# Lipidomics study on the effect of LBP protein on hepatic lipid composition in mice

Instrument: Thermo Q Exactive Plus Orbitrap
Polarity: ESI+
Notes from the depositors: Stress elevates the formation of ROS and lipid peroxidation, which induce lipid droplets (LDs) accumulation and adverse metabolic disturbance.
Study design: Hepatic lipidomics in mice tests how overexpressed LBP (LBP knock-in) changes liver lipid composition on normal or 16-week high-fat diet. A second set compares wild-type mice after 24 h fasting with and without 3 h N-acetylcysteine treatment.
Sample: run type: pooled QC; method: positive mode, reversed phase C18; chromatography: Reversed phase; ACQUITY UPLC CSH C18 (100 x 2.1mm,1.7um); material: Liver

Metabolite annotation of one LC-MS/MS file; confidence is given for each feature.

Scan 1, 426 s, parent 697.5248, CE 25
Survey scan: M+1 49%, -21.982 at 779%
(86.0956) 134 C5H12N+
(146.9815) 135 C2H5NaO4P+
(301.2325) 16
(474.4651) 29
(492.4780) 22
(514.4583) 999 C32H61NNaO2+ loss of C5H14NO4P
(638.4510) 840 C34H66NNaO6P+ loss of C3H9N
(697.5237) 356 C37H75N2NaO6P+ (precursor)
Assignment: [M+Na]+ of SM 32:1;O2, C37H75N2O6P.

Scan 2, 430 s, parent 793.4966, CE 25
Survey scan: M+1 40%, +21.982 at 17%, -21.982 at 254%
(81.0703) 21
(95.0857) 18
(109.1013) 13
(162.9557) 14
(176.9920) 24
(184.0730) 72
(195.0025) 999 C3H9NaO6P+
(263.2362) 13
(513.2591) 13
(599.5030) 135
(621.4841) 156
(639.4967) 16
(734.4177) 14
(793.4962) 170 C42H75NaO10P+ (precursor)
Assignment: Likely formula C42H75O10P ([M+Na]+, ion C42H75NaO10P+).

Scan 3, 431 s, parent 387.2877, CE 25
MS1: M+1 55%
(79.0547) 212 C6H7+
(81.0703) 299 C6H9+
(91.0547) 218 C7H7+
(93.0705) 293 C7H9+
(95.0861) 277 C7H11+
(105.0702) 365 C8H9+
(107.0859) 174 C8H11+
(109.1015) 92 C8H13+
(119.0857) 203 C9H11+
(121.1012) 116 C9H13+
(131.0858) 167 C10H11+
(133.1013) 195 C10H13+
(135.1177) 106 C10H15+
(387.2878) 999 C25H39O3+ (precursor)
Assignment: Ion formula C25H39O3+; adduct and structure open.

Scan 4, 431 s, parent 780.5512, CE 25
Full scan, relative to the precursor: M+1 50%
(86.0968) 42 C5H12N+
(124.9996) 21
(184.0729) 999
(780.5521) 46 C42H80NNaO8P+ (precursor)
Assignment: Ion formula C42H80NNaO8P+; adduct and structure open. Class: Glycerophospholipids. Another ion of the same compound would help confirm this.

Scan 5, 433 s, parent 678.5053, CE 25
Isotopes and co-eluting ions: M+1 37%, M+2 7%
(86.0968) 33
(124.9998) 16
(184.0729) 999 C5H15NO4P+
(678.5054) 45 C36H73NO8P+ (precursor)
Assignment: Likely formula C36H72NO8P ([M+H]+, ion C36H73NO8P+). Class: Glycerophospholipids.

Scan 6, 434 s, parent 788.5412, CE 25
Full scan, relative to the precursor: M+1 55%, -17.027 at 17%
(81.0703) 62 C6H9+
(83.0858) 17
(93.0701) 18
(95.0859) 55 C7H11+
(107.0855) 17
(109.1012) 33
(121.1009) 26
(123.1164) 33
(135.1167) 22
(184.0729) 80
(263.2363) 56 C18H31O+
(337.2729) 49 C21H37O3+
(599.5025) 999 C39H67O4+ loss of C3H12NO6P
(647.5005) 23
Assignment: [M+NH4]+ of PG 36:4, C42H75O10P (rule-based lipid annotation). Only the total of carbons and double bonds is known.

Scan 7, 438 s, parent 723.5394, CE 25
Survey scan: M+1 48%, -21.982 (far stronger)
(86.0968) 122 C5H12N+
(102.1282) 24
(146.9815) 129 C2H5NaO4P+
(184.0722) 11
(500.4783) 25
(518.4916) 19
(540.4739) 999 C34H63NNaO2+ loss of C5H14NO4P
(664.4666) 717 C36H68NNaO6P+ loss of C3H9N
(723.5402) 314 C39H77N2NaO6P+ (precursor)
Assignment: [M+Na]+ of SM 34:2;O2, C39H77N2O6P.

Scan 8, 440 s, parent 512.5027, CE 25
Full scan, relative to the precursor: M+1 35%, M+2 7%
(88.0761) 5
(128.1196) 11
(128.1317) 7
(256.2628) 292 C16H34NO+
(274.2729) 13
(283.2624) 234 C18H35O2+
(512.5026) 999 C32H66NO3+ (precursor)
Assignment: Ion formula C32H66NO3+; adduct and structure open.

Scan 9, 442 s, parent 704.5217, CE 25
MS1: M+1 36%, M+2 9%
(86.0968) 34
(124.9996) 15
(184.0729) 999 C5H15NO4P+
(704.5167) 54 C38H75NO8P+ (precursor)
Assignment: [M+H]+ of PC 30:1, C38H74NO8P.

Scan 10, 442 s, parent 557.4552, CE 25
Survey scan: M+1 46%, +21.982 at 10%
(93.0704) 20
(109.1013) 999 C8H13+
(127.1117) 230 C8H15O+
(131.0852) 18
(137.0961) 12
(145.1008) 37
(147.1165) 10
(175.1117) 41 C12H15O+
(209.1328) 13
(221.1532) 204 C14H21O2+
(283.2056) 20
(283.2627) 14
(284.2648) 19
(301.2162) 192 C20H29O2+
Assignment: Ion formula C36H61O4+; adduct and structure open.

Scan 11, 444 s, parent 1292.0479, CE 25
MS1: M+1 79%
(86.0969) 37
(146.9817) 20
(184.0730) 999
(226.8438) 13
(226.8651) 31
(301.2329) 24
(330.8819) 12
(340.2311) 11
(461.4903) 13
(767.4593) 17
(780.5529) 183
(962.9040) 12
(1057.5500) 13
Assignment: Unknown.

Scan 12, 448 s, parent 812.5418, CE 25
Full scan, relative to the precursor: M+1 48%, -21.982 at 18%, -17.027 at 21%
(79.0547) 27
(81.0703) 41 C6H9+
(91.0546) 35
(93.0702) 34
(95.0858) 56 C7H11+
(105.0700) 28
(109.1011) 34
(117.0697) 27
(131.0853) 37
(184.0729) 106
(239.2362) 29
(313.2727) 83
(385.2706) 26
(623.5021) 999
Assignment: phosphatidylglycerol (or its isomer BMP); PG 38:6; C44H75O10P; [M+NH4]+. Only the total of carbons and double bonds is known.

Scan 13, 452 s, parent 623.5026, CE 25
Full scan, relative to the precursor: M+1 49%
(79.0547) 125 C6H7+
(81.0703) 193 C6H9+
(83.0859) 95 C6H11+
(85.1016) 77
(91.0546) 170 C7H7+
(93.0702) 151 C7H9+
(95.0858) 214 C7H11+
(105.0700) 101 C8H9+
(107.0857) 71 C8H11+
(109.1013) 119 C8H13+
(117.0699) 82 C9H9+
(119.0855) 106 C9H11+
(131.0853) 115 C10H11+
(623.4996) 999 C41H67O4+ (precursor)
Assignment: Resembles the [M+H-H2O]+ spectrum of DG 36:6 (m/z 595.4721); the precursor differs by +C2H4. Ion formula C41H67O4+. Suggests C2H4 more (chain two carbons longer, or two methyls). The formula is firmer than the structure.

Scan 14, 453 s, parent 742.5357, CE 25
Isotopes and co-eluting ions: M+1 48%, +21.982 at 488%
(86.0968) 38
(124.9996) 19
(184.0730) 999 C5H15NO4P+
(742.5378) 45 C41H77NO8P+ (precursor)
Assignment: Likely formula C41H76NO8P ([M+H]+, ion C41H77NO8P+).

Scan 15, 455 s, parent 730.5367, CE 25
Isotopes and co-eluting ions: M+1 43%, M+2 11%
(86.0968) 36
(124.9997) 20
(184.0730) 999 C5H15NO4P+
(730.5370) 44 C40H77NO8P+ (precursor)
Assignment: Ion formula C40H77NO8P+; adduct and structure open.

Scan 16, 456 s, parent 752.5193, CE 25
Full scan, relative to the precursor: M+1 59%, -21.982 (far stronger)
(81.0702) 11
(86.0968) 152 C5H12N+
(95.0858) 13
(124.9995) 20
(146.9814) 353 C2H5NaO4P+
(184.0729) 999
(465.2363) 21
(547.4706) 129
(569.4525) 443
(693.4456) 255 C37H67NaO8P+ loss of C3H9N
(752.5187) 333 C40H76NNaO8P+ (precursor)
Assignment: Ion formula C40H76NNaO8P+; adduct and structure open.

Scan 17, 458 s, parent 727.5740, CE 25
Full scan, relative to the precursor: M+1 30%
(86.0968) 38
(124.9998) 19
(184.0730) 999 C5H15NO4P+
Assignment: Likely formula C41H79N2O6P ([M+H]+, ion C41H80N2O6P+). Class: Sphingolipids.

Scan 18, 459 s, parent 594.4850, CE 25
(86.0969) 42 C5H12N+
(104.1072) 999 C5H14NO+
(124.9998) 24
(184.0730) 138 C5H15NO4P+
(594.4847) 580 C32H69NO6P+ (precursor)
Assignment: Ion formula C32H69NO6P+; adduct and structure open. Class: Glycerophospholipids.

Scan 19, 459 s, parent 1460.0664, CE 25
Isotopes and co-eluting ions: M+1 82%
(86.0968) 38
(124.9995) 13
(184.0729) 999 C5H15NO4P+
(198.0885) 16
(730.5370) 264
(744.5519) 11
(1460.0674) 63 C80H153N2O16P2+ (precursor)
Assignment: [2M+H]+ of PC 32:2, C40H76NO8P. Another ion of the same compound would help confirm this.

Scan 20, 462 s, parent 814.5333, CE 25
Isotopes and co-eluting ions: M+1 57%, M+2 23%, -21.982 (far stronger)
(81.0704) 14
(83.9376) 15
(86.0968) 180 C5H12N+
(91.0545) 13
(95.0857) 16
(146.9815) 304 C2H5NaO4P+
(184.0731) 57
(427.2187) 15
(513.2361) 26
(609.4879) 116
(631.4689) 999
(673.5099) 39
(755.4612) 467 C42H69NaO8P+ loss of C3H9N
(814.5342) 319 C45H78NNaO8P+ (precursor)
Assignment: Likely formula C45H78NO8P ([M+Na]+, ion C45H78NNaO8P+).

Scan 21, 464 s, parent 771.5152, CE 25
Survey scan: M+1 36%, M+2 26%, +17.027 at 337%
(81.0703) 106 C6H9+
(83.0859) 59 C6H11+
(85.1015) 56 C6H13+
(91.0545) 63 C7H7+
(95.0859) 143 C7H11+
(109.1013) 78 C8H13+
(119.0855) 92 C9H11+
(133.1009) 67 C10H13+
(184.0728) 95
(203.1791) 112 C15H23+
(239.2362) 69
(269.2256) 117
(313.2727) 873
(599.5022) 999 C39H67O4+ loss of C3H9O6P
Assignment: Likely formula C42H75O10P ([M+H]+, ion C42H76O10P+). Class: Glycerophospholipids.

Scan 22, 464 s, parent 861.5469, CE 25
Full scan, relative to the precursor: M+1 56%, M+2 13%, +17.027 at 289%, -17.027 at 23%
(81.0703) 90 C6H9+
(83.0859) 40 C6H11+
(93.0700) 26
(95.0858) 92 C7H11+
(97.1013) 34
(109.1012) 57 C8H13+
(121.1011) 41 C9H13+
(123.1167) 30
(135.1165) 38
(149.1322) 24
(263.2361) 35
(265.2519) 43 C18H33O+
(339.2881) 34
(601.5177) 999 C39H69O4+
Assignment: Likely formula C45H81O13P ([M+H]+, ion C45H82O13P+). Class: Glycerophospholipids.

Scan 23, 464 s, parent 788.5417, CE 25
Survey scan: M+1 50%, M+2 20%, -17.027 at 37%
(79.0547) 51 C6H7+
(81.0703) 98 C6H9+
(91.0545) 72 C7H7+
(93.0702) 62 C7H9+
(95.0858) 94 C7H11+
(105.0700) 46 C8H9+
(109.1012) 61 C8H13+
(119.0855) 62 C9H11+
(133.1010) 51 C10H13+
(184.0729) 135
(313.2726) 282
(337.2730) 46 C21H37O3+
(599.5023) 591 C39H67O4+ loss of C3H12NO6P
(647.5022) 999 C36H72O7P+ loss of C6H7NO3
Assignment: PG 36:4, C42H75O10P, [M+NH4]+; phosphatidylglycerol (or its isomer BMP) by its class-specific fragments. Sum composition; the individual chains are not resolved.

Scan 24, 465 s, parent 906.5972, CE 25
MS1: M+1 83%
(81.0702) 31
(83.0858) 18
(86.0968) 56 C5H12N+
(95.0857) 28
(109.1012) 19
(125.0000) 21
(135.1168) 14
(184.0730) 999 C5H15NO4P+
(263.2370) 17
(301.2284) 46
(339.2885) 24
(601.5185) 493 C39H69O4+
(605.5444) 26
(607.5587) 20
Assignment: Fragments are those of a phosphatidylcholine. Mass fits PC 46:12, C54H84NO8P, as [M+H]+.

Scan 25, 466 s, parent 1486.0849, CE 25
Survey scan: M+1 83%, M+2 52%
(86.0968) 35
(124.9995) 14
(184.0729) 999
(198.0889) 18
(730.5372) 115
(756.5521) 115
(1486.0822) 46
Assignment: Unknown.

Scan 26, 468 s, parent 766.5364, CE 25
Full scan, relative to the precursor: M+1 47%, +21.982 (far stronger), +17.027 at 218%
(81.0703) 81 C6H9+
(83.0860) 84 C6H11+
(91.0545) 79 C7H7+
(93.0703) 71 C7H9+
(95.0857) 90 C7H11+
(97.1014) 97 C7H13+
(117.0698) 71 C9H9+
(131.0852) 96 C10H11+
(184.0729) 999 C5H15NO4P+
(311.2606) 70
(341.3038) 422
(597.4873) 164
(623.5006) 75 C34H72O7P+ loss of C9H5NO
(625.5167) 378
Assignment: Ion formula C43H77NO8P+; adduct and structure open. Class: Glycerophospholipids.

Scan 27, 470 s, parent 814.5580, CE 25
(81.0704) 57 C6H9+
(83.0859) 37
(91.0545) 42 C7H7+
(93.0702) 39
(95.0859) 70 C7H11+
(109.1012) 37
(119.0857) 43 C9H11+
(121.1011) 44 C9H13+
(184.0730) 361 C5H15NO4P+
(203.1789) 52 C15H23+
(265.2526) 36
(339.2884) 389 C21H39O3+
(625.5184) 999
(631.4689) 79 C35H68O7P+ loss of C9H13NO3
Assignment: Ion formula C44H81NO10P+; adduct and structure open. Class: Glycerophospholipids.

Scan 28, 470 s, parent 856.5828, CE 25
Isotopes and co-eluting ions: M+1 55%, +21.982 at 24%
(86.0968) 50 C5H12N+
(124.9997) 21
(184.0729) 999 C5H15NO4P+
(856.5831) 43 C50H83NO8P+ (precursor)
Assignment: [M+H]+ of PC 42:9, C50H82NO8P.

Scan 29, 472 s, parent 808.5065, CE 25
(86.0968) 42 C5H12N+
(124.9998) 21
(184.0730) 999 C5H15NO4P+
(185.0763) 234
(186.0773) 87
(623.5038) 20
Assignment: [M+H]+ of PS 38:6, C44H74NO10P.

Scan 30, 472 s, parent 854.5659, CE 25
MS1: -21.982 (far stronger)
(81.0701) 12
(86.0968) 108 C5H12N+
(95.0857) 14
(124.9994) 24
(146.9814) 158 C2H5NaO4P+
(184.0729) 999
(301.2385) 21
(577.5069) 26
(649.5196) 47
(671.4994) 338
(795.4919) 147 C45H73NaO8P+ loss of C3H9N
(854.5641) 156 C48H82NNaO8P+ (precursor)
Assignment: Ion formula C48H82NNaO8P+; adduct and structure open. Class: Glycerophospholipids.

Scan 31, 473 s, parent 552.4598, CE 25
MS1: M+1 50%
(81.0704) 64 C6H9+
(83.0859) 32
(95.0859) 72 C7H11+
(97.1014) 34
(109.1011) 34
(121.1011) 48 C9H13+
(163.1480) 83 C12H19+
(181.1583) 30
(255.1947) 268
(257.2100) 32
(263.2371) 29
(337.2727) 999
(496.2639) 43
(517.4244) 167 C33H57O4+ loss of H2O + NH3
Assignment: Lipid: DG 12:1_18:2 (C33H58O5, [M+NH4]+). Chain lengths come from the fragments; sn-positions and double-bond positions are open.

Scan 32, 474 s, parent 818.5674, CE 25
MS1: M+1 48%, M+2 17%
(86.0968) 47 C5H12N+
(124.9995) 22
(184.0729) 999 C5H15NO4P+
(818.5677) 52 C47H81NO8P+ (precursor)
Assignment: Likely formula C47H80NO8P ([M+H]+, ion C47H81NO8P+). Class: Glycerophospholipids.

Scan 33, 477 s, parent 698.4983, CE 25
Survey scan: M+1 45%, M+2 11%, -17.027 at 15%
(91.0546) 27
(111.0443) 20
(119.0855) 999 C9H11+
(129.0546) 27
(133.0647) 21
(135.0802) 17
(413.3248) 19
(681.4717) 41 C42H65O7+ loss of NH3
Assignment: Tentative composition C42H68NO7+.
